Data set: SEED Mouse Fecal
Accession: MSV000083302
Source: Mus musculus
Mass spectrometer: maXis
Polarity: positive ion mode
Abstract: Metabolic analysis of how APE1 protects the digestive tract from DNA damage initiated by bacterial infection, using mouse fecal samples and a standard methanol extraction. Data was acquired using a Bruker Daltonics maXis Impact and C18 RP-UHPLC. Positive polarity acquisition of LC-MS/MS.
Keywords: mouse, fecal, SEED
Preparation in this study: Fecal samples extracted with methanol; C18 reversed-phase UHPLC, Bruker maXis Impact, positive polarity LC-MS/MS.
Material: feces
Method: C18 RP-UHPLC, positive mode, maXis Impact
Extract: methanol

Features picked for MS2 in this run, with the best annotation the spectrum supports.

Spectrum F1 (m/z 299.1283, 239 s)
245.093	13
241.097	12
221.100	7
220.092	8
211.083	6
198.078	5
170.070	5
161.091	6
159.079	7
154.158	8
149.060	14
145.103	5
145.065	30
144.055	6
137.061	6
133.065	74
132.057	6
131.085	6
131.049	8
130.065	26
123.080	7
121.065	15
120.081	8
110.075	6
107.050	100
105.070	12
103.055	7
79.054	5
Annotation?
Composition C18H19O4+; not identified further. (p = 1.00).
Chance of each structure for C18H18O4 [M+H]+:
  28% Enterolactone, O=C1OCC(Cc2cccc(O)c2)C1Cc1cccc(O)c1
  9% 3,4-bis[(4-hydroxyphenyl)methyl]oxolan-2-one, O=C1OCC(Cc2ccc(O)cc2)C1Cc1ccc(O)cc1
  63% not listed

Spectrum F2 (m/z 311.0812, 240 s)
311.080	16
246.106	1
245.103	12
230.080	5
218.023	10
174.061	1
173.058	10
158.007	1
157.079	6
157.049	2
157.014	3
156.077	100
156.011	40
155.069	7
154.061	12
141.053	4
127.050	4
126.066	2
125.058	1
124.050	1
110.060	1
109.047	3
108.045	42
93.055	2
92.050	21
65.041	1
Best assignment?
Composition C12H15N4O4S+; not identified further. Class: Benzene and substituted derivatives. (p = 1.00)

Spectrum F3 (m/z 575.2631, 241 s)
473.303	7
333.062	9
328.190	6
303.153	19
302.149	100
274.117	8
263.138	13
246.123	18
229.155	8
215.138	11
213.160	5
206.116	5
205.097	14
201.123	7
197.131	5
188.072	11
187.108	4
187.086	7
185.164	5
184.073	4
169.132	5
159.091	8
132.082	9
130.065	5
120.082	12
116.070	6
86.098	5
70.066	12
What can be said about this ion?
Main product ions: 302.149 C16H20N3O3+, 246.123 C13H16N3O2+. Ion C30H35N6O6+, likely [M+H]+ of C30H34N6O6; structure open. Class: Polypeptides. (p = 0.93).
Chance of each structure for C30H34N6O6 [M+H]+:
  18% NC(CO)C(=O)NC(Cc1c[nH]c2ccccc12)C(=O)N1CCCC1C(=O)NC(Cc1c[nH]c2ccccc12)C(=O)O (in silico)
  5% NC(Cc1c[nH]c2ccccc12)C(=O)NC(CO)C(=O)N1CCCC1C(=O)NC(Cc1c[nH]c2ccccc12)C(=O)O (in silico)
  77% not listed

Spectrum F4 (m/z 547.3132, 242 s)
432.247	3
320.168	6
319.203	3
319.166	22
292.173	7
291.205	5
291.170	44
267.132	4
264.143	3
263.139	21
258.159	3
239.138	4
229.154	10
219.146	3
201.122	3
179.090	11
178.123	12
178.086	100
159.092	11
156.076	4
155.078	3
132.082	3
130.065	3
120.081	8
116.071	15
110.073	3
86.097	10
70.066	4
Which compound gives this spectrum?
Ion C28H43N4O7+, likely [M+H]+ of C28H42N4O7; structure open. (p = 0.91)

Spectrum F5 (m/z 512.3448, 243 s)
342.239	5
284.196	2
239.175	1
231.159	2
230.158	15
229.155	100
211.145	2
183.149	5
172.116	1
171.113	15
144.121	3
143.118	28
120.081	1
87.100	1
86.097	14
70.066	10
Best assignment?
Assigned ions: 229.155 C11H21N2O3+, 143.118 C7H15N2O+. Ion C25H46N5O6+, likely [M+H]+ of C25H45N5O6; structure open. (p = 0.97)

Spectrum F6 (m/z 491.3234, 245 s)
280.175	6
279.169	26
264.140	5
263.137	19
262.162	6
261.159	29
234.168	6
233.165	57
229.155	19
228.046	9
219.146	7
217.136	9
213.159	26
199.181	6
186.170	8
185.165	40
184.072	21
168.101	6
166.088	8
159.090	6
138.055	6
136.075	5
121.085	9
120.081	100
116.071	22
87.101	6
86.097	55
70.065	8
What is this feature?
Ion C26H43N4O5+, likely [M+H]+ of C26H42N4O5; structure open. Class: Polypeptides. (p = 0.95)

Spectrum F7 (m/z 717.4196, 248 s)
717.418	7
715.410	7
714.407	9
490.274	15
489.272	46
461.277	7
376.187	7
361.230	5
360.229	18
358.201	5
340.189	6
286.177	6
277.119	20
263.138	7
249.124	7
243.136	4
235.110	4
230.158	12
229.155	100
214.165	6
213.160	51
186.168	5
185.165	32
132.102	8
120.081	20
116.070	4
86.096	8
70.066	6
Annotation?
Ion C36H57N6O9+, likely [M+H]+ of C36H56N6O9; structure open. (p = 0.98)

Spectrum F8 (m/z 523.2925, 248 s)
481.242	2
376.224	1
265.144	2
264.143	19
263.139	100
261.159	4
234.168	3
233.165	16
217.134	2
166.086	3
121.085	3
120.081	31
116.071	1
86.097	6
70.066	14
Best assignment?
Composition C29H39N4O5+; not identified further. (p = 0.99)

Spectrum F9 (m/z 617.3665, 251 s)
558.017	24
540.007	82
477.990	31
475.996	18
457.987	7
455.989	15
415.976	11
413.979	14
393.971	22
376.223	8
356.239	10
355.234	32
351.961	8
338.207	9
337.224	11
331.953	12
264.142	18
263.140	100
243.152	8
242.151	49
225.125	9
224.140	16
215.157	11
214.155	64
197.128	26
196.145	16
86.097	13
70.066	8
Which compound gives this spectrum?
Ion C31H49N6O7+, likely [M+H]+ of C31H48N6O7; structure open. Class: Polypeptides. (p = 0.96)

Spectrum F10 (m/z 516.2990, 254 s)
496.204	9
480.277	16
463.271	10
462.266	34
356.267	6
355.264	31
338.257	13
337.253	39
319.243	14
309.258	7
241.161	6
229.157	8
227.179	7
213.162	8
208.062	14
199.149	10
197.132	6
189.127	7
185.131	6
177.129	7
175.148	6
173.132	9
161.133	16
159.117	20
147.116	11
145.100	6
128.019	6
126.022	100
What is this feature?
Fragments: 462.266 C26H40NO4S+, 355.264 C24H35O2+, 337.253 C24H33O+, 126.022 C2H8NO3S+. Ion C26H46NO7S+, likely [M+H]+ of C26H45NO7S; structure open. Class: Steroids and steroid derivatives. (p = 0.97).
Chance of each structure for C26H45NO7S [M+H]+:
  30% taurohyocholic acid, CC(CCC(=O)NCCS(=O)(=O)O)C1CCC2C3C(O)C(O)C4CC(O)CCC4(C)C3CCC12C
  5% CC(CCC(=O)NCCS(=O)(=O)O)C1CCC2C3(O)CCC4CC(O)CCC4(C)C3CC(O)C12C
  3% CC(CCC(=O)NCCS(=O)(=O)O)C1CCC2C3CC(O)C4CC(O)CCC4(C)C3CC(O)C12C
  62% not listed

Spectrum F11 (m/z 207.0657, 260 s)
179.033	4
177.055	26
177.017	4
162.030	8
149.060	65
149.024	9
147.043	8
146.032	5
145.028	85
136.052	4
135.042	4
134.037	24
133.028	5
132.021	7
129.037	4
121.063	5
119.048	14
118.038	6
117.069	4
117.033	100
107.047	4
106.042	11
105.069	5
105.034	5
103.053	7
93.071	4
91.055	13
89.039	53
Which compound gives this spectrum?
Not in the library, but it fragments like IsoFerulic acid (COc1ccc(C=CC(=O)O)cc1O) offset by +12.0000 = +C. Likely C11H10O4, observed as [M+H]+. The scaffold is a hypothesis.

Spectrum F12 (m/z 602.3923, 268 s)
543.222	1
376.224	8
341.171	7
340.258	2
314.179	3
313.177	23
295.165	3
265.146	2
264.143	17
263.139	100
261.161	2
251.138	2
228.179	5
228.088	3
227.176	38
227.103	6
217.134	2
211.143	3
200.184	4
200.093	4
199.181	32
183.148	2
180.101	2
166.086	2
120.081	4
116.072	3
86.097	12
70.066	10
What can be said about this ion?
Fragments: 313.177 C15H25N2O5+, 263.139 C14H19N2O3+, 227.176 C12H23N2O2+, 199.181 C11H23N2O+. Ion C32H52N5O6+, likely [M+H]+ of C32H51N5O6; structure open. Class: Polypeptides. (p = 0.92)

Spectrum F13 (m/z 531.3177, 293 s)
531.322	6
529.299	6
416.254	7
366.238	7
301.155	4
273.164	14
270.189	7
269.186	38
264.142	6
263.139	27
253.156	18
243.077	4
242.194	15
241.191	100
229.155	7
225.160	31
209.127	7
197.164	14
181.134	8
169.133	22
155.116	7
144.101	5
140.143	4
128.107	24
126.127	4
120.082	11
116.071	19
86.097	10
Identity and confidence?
Ion C28H43N4O6+, likely [M+H]+ of C28H42N4O6; structure open. (p = 0.91)

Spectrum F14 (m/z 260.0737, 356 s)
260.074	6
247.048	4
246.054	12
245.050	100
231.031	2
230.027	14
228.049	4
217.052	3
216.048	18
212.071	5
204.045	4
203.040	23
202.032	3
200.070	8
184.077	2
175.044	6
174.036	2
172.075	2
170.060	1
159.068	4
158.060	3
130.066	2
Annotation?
Assigned ions: 230.027 C12H8NO2S+, 228.049 C13H10NOS+, 216.048 C12H10NOS+, 212.071 C13H10NO2+, 200.070 C12H10NO2+. Composition C14H14NO2S+; not identified further. (p = 1.00)

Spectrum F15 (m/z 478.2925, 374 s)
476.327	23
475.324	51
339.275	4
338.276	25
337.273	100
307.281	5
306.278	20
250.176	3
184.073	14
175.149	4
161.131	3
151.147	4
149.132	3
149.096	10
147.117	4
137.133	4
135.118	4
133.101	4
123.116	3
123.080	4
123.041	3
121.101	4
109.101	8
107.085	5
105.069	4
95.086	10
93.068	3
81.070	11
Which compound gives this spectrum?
Composition C23H45NO7P+; not identified further. Class: Glycerophospholipids. (p = 0.97)

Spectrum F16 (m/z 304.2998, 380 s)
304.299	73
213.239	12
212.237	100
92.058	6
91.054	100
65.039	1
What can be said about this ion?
Main product ions: 212.237 C14H30N+, 91.054 C7H7+. [M]+ of C21H38N: Benzododecinium, CCCCCCCCCCCC[N+](C)(C)Cc1ccccc1, or an isomer much like it. Class: Benzene and substituted derivatives. (p = 0.96).
Chance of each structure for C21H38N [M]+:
  96% Benzododecinium, CCCCCCCCCCCC[N+](C)(C)Cc1ccccc1
  4% not listed

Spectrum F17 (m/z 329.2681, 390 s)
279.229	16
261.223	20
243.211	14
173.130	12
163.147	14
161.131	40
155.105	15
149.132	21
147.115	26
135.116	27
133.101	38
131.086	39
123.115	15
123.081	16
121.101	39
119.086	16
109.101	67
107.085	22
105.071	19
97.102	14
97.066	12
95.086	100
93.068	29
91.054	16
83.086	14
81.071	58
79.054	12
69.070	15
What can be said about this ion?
Fragments: 109.101 C8H13+, 95.086 C7H11+, 81.071 C6H9+. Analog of 8-hydroxy-8-(3-octyloxiran-2-yl)octanoic acid (CCCCCCCCC1OC1C(O)CCCCCCC(=O)O); mass difference +14.0157, +CH2. Likely C19H36O4, observed as [M+H]+. The formula is firmer than the structure.

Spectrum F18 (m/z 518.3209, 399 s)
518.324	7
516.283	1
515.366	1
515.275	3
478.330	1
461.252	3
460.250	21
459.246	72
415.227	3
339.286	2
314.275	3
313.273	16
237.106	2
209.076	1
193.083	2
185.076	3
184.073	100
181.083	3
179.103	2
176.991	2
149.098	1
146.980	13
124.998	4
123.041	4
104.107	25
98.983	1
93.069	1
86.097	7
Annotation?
Composition C24H50NNaO7P+; not identified further. Class: Glycerophospholipids. (p = 1.00)

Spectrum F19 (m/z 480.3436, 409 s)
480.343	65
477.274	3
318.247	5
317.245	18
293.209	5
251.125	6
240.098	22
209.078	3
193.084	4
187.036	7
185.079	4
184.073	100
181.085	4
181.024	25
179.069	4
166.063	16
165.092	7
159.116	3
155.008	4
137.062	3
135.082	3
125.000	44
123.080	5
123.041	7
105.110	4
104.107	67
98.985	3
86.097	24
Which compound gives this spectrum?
Ion C24H51NO6P+, likely [M+H]+ of C24H50NO6P; structure open. Class: Glycerophospholipids. (p = 0.95)

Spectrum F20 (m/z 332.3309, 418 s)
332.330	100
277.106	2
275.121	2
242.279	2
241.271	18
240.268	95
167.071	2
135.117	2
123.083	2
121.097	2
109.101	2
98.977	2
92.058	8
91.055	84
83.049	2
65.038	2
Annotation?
Assigned ions: 240.268 C16H34N+, 91.055 C7H7+. [M]+ of C23H42N: Benzyl-dimethyl-tetradecylammonium, CCCCCCCCCCCCCC[N+](C)(C)Cc1ccccc1, or an isomer much like it. Class: Benzene and substituted derivatives. (p = 0.96).
Chance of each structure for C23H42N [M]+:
  96% Benzyl-dimethyl-tetradecylammonium, CCCCCCCCCCCCCC[N+](C)(C)Cc1ccccc1
  4% not listed

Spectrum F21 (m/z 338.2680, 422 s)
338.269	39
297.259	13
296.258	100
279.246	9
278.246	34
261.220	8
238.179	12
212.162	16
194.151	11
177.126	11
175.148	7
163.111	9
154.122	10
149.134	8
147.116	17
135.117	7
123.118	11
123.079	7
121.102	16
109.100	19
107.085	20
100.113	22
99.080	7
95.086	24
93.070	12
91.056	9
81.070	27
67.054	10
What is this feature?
Composition C20H36NO3+; not identified further. (p = 0.98)

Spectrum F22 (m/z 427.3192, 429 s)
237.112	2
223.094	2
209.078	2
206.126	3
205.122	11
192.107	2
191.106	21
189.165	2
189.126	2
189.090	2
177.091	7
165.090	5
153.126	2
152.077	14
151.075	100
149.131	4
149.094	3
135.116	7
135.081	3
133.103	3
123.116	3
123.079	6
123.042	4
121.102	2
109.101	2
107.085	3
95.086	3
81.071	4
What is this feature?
Ion formula probably C28H43O3+. Class: Prenol lipids. (p = 0.82).
Chance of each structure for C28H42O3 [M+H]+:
  29% 13'-Hydroxy-gamma-tocotrienol, CC(=CCCC(C)=CCCC(C)=CCCC1(C)CCc2cc(O)c(C)c(C)c2O1)CO
  71% not listed

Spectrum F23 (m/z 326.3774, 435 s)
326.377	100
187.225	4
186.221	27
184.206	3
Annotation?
Assigned ions: 186.221 C12H28N+, 184.206 C12H26N+. [M]+ of C22H48N: Didecyl-dimethylammonium, CCCCCCCCCC[N+](C)(C)CCCCCCCCCC, or an isomer much like it. Class: Organonitrogen compounds. (p = 0.96).
Chance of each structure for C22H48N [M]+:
  96% Didecyl-dimethylammonium, CCCCCCCCCC[N+](C)(C)CCCCCCCCCC
  4% not listed
